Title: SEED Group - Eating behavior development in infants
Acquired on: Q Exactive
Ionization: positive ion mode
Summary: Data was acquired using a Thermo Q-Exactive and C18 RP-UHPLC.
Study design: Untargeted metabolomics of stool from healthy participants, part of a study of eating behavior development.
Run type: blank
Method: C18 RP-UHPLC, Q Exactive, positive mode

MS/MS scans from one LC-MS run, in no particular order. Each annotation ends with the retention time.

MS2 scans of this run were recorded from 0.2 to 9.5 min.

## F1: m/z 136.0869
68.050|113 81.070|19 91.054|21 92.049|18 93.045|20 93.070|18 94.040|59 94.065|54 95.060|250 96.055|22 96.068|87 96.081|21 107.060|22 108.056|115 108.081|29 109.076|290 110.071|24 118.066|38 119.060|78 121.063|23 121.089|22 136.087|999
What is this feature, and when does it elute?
Fragments: 119.060 C7H7N2+, 109.076 C6H9N2+, 108.056 C5H6N3+, 95.060 C5H7N2+, 94.040 C4H4N3+, 68.050 C4H6N+. Composition C7H10N3+; not identified further. Elutes at 2.5 min.

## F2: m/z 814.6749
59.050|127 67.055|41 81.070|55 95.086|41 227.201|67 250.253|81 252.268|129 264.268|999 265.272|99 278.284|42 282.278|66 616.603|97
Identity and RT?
Assigned ions: 616.603 C41H78NO2+, 264.268 C18H34N+, 252.268 C17H34N+, 250.253 C17H32N+, 227.201 C14H27O2+, 59.050 C3H7O+. Lipid HexCer 41:1;O3 (C47H91NO9, [M+H]+); chains and positions are not fixed. Elutes at 2.7 min.

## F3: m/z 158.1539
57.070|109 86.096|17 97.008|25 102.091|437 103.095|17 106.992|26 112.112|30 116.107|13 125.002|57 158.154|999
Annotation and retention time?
Main product ions: 102.091 C5H12NO+, 57.070 C4H9+. Ion C9H20NO+, likely [M+H]+ of C9H19NO; structure open. Elutes at 2.3 min.
Candidates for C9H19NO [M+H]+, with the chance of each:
  12% N,N-dibutylformamide, CCCCN(C=O)CCCC
  4% N-(2-methylpropyl)pentanamide, CCCCC(=O)NCC(C)C
  84% something else

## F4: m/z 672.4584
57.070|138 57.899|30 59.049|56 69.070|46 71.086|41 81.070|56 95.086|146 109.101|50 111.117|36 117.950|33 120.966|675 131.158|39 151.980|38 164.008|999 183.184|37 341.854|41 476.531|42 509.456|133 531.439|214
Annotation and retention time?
Lipid PE 29:0 (C34H68NO8P, [M+Na]+); chains and positions are not fixed. Elutes at 5.8 min.

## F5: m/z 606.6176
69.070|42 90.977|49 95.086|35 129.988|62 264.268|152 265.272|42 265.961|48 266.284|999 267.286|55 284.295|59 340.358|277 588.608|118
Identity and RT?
Fragment formulas: 340.358 C22H46NO+, 266.284 C18H36N+. Composition C40H80NO2+; not identified further. Class: Sphingolipids. Elutes at 4.1 min.

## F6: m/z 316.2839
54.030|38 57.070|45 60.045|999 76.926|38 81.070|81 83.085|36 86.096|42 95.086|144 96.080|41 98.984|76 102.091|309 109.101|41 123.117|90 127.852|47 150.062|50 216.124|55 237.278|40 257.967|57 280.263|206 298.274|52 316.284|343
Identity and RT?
Fragment formulas: 280.263 C18H34NO+, 102.091 C5H12NO+, 60.045 C2H6NO+. Composition C18H38NO3+; not identified further. Elutes at 2.4 min.
Candidates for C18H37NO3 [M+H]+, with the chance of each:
  10% Prosopine, CC(O)CCCCCCCCCCC1CCC(O)C(CO)N1
  90% something else

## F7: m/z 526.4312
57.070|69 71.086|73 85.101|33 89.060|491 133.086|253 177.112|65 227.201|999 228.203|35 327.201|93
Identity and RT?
Main product ions: 327.201 C14H31O8+, 227.201 C14H27O2+, 71.086 C5H11+, 57.070 C4H9+. Ion C27H60NO8+, likely [M+NH4]+ of C27H56O8; structure open. Class: Organooxygen compounds. Elutes at 2.7 min.
Candidates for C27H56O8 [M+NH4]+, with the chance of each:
  30% CCCCCCCCCCCCCOCCOCCOCCOCCOCCOCCOCCO
  6% CC(C)CCCCCCCCCCOCCOCCOCCOCCOCCOCCOCCO
  64% something else

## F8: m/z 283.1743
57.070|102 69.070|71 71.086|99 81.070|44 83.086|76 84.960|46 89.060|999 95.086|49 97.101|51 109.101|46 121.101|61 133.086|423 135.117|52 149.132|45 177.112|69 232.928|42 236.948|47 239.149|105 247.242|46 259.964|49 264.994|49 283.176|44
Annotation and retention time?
Fragments: 239.149 C10H23O6+, 133.086 C6H13O3+, 89.060 C4H9O2+, 83.086 C6H11+, 71.086 C5H11+, 57.070 C4H9+. Tentative composition C12H27O7+. Possibly formed in the source. Elutes at 9.3 min.

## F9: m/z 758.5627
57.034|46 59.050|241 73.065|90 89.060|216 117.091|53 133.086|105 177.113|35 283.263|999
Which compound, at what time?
Fragment formulas: 283.263 C18H35O2+, 133.086 C6H13O3+, 117.091 C6H13O2+, 89.060 C4H9O2+, 73.065 C4H9O+, 59.050 C3H7O+. Ion C38H80NO13+, likely [M+NH4]+ of C38H76O13; structure open. Elutes at 2.8 min.
Candidates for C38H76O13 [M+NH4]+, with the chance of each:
  62% CCCCCCCCCCCCCCCC(=O)OCCOCCOCCOCCOCCOCCOCCOCCOCCOCCOCCO
  38% something else

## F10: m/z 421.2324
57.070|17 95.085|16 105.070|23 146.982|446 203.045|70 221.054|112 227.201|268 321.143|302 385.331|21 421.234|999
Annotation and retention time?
Peaks explained: 321.143 C12H27NaO6P+, 146.982 C2H5NaO4P+. Formula C18H39O7P, ion [M+Na]+. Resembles Tri(butoxyethyl)phosphate (O(CCOCCCC)P(=O)(OCCOCCCC)OCCOCCCC) but not peak for peak; possibly an isomer. Class: Organic acids and derivatives / Organic phosphoric acids and derivatives. Elutes at 2.5 min.

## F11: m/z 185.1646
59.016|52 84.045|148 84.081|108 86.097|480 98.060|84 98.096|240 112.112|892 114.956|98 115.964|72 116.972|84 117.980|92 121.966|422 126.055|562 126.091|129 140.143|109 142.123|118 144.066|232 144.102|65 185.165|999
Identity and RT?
Main product ions: 142.123 C8H16NO+, 126.091 C7H12NO+, 112.112 C7H14N+, 98.096 C6H12N+, 86.097 C5H12N+, 84.045 C4H6NO+. Composition C10H21N2O+; not identified further. Elutes at 4.7 min.

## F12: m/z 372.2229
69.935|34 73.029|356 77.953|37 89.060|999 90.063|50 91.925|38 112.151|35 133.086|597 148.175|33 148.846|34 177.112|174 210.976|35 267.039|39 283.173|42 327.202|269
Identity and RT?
Ion C15H34NO9+, likely [M+NH4]+ of C15H30O9; structure open. Class: Carboxylic acids and derivatives. Elutes at 2.7 min.
Candidates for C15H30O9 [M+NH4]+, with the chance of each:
  22% O=COCCOCCOCCOCCOCCOCCOCCO (in silico)
  5% O=C(O)CCOCCOCCOCCOCCOCCOCCO
  73% something else

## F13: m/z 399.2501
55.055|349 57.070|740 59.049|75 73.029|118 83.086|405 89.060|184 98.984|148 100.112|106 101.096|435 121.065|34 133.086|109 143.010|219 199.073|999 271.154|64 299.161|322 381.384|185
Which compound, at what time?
Peaks explained: 299.161 C12H28O6P+, 199.073 C6H16O5P+, 101.096 C6H13O+, 83.086 C6H11+, 57.070 C4H9+, 55.055 C4H7+. [M+H]+ of C18H39O7P: Tri(butoxyethyl)phosphate, CCCCOCCOP(=O)(OCCOCCCC)OCCOCCCC, or an isomer much like it. Class: Organic phosphoric acids and derivatives. Elutes at 2.5 min.
Candidates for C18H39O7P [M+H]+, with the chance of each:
  47% Tri(butoxyethyl)phosphate, CCCCOCCOP(=O)(OCCOCCCC)OCCOCCCC
  53% something else

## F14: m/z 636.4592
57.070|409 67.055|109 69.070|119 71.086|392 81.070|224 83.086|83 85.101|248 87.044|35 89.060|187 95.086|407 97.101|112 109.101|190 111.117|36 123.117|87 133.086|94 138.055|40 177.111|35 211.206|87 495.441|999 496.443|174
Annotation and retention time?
Fragment formulas: 495.441 C31H59O4+, 95.086 C7H11+, 85.101 C6H13+, 81.070 C6H9+, 71.086 C5H11+, 57.070 C4H9+. [M+H]+ of PE 28:0, C33H66NO8P (rule-based lipid annotation). Elutes at 2.5 min.

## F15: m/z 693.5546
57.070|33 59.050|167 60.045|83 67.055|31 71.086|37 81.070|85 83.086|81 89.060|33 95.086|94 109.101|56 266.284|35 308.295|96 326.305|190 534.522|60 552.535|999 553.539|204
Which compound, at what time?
Peaks explained: 552.535 C35H70NO3+, 326.305 C20H40NO2+, 59.050 C3H7O+. Ion C37H78N2O7P+, likely [M+H]+ of C37H77N2O7P; structure open. Class: Organic phosphoric acids and derivatives. Elutes at 2.6 min.

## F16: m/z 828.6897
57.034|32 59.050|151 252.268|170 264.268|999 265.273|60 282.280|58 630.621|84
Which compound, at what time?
Fragments: 282.280 C18H36NO+, 264.268 C18H34N+, 252.268 C17H34N+, 59.050 C3H7O+. Lipid HexCer 42:1;O3 (C48H93NO9, [M+H]+); chains and positions are not fixed. Elutes at 3.3 min.

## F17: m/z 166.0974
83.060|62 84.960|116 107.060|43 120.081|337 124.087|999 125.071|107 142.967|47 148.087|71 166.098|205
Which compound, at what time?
Peaks explained: 148.087 C8H10N3+, 125.071 C6H9N2O+, 124.087 C6H10N3+, 107.060 C6H7N2+, 83.060 C4H7N2+. Ion C8H12N3O+, likely [M+H]+ of C8H11N3O; structure open. Elutes at 5.9 min.

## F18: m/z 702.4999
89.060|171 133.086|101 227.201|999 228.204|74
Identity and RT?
Assigned ions: 227.201 C14H27O2+, 89.060 C4H9O2+. Ion C34H72NO13+, likely [M+NH4]+ of C34H68O13; structure open. Class: Fatty Acyls. Elutes at 2.6 min.
Candidates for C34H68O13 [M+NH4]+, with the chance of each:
  59% CCCCCCCCCCCC(=O)OCCOCCOCCOCCOCCOCCOCCOCCOCCOCCOCCO
  41% something else

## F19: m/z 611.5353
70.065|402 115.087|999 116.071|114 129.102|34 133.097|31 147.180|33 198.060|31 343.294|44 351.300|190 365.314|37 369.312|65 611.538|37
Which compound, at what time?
Peaks explained: 351.300 C21H39N2O2+, 116.071 C5H10NO2+, 115.087 C5H11N2O+, 70.065 C4H8N+. Level 3: related to the [M+H]+ ion of a known compound, CCCCCCCCCCCCCCC(=O)OC(CCCCCCC)CCCCCCC(=O)NC(CCCN)C(=O)O, with +CH2 (+14.0157 Da). That gives C36H70N2O5 ([M+H]+). The link is tentative. Elutes at 3.3 min.

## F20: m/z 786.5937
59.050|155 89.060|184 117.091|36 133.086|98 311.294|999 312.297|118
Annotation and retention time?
Fragments: 311.294 C20H39O2+, 89.060 C4H9O2+, 59.050 C3H7O+. Ion C40H84NO13+, likely [M+NH4]+ of C40H80O13; structure open. Class: Fatty Acyls. Elutes at 2.9 min.
Candidates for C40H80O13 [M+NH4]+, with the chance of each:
  55% CCCCCCCCCCCCCCCCCC(=O)OCCOCCOCCOCCOCCOCCOCCOCCOCCOCCOCCO
  45% something else

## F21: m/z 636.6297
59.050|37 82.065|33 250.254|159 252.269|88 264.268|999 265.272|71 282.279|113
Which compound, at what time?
Assigned ions: 264.268 C18H34N+, 250.254 C17H32N+. ceramide; Cer 18:1;O2/23:0; C41H81NO3; [M+H]+. Elutes at 5.0 min.

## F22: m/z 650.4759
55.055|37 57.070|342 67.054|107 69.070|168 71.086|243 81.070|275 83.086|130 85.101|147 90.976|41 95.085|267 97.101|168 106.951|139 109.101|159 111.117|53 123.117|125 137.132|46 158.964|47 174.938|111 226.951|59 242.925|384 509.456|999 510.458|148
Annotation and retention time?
[M+H]+ of PE 29:0, C34H68NO8P (rule-based lipid annotation). Elutes at 6.1 min.
